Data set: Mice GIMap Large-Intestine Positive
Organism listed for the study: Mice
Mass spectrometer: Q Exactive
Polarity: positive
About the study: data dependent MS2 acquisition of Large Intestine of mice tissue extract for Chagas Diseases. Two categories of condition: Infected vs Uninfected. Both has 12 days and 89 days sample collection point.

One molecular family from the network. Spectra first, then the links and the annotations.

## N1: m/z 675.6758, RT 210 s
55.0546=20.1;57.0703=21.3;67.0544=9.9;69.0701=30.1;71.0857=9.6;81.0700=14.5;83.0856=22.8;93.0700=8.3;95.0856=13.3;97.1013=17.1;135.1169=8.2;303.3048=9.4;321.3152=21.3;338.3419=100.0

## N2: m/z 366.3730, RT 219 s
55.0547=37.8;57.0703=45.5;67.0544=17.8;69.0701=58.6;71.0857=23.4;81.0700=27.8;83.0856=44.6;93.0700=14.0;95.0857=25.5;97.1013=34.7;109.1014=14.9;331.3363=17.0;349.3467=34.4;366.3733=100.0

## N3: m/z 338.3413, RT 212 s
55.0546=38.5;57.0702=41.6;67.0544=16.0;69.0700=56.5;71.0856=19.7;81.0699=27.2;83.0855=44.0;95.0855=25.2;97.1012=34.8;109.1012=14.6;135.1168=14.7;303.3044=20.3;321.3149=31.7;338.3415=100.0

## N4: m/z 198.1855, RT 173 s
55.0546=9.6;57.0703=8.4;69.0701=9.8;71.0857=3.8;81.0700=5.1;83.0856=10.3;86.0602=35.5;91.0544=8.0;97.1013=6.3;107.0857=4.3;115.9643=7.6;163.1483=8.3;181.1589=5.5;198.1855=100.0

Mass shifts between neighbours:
N3 to N2: +28.0317, +C2H4
N4 to N3: +140.1557, +C10H20
N2 to N1: +309.3029, +C20H39NO

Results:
N3: Neutral losses: H3N (ammonia) to 321.3149. [M+H]+ of FA 22:1 amide, C22H43NO; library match, given at the level the spectrum supports. Double-bond position and branching are not determined.
N2: The ion is C24H48NO+. Class: Fatty Acyls.
N4: Ion C12H24NO+, likely [M+H]+ of C12H23NO; structure open.
N1: Fragment formulas: 338.3419 C22H44NO+, 321.3152 C22H41O+, 83.0856 C6H11+, 69.0701 C5H9+, 57.0703 C4H9+, 55.0546 C4H7+. The ion is C44H87N2O2+. Class: Fatty Acyls.
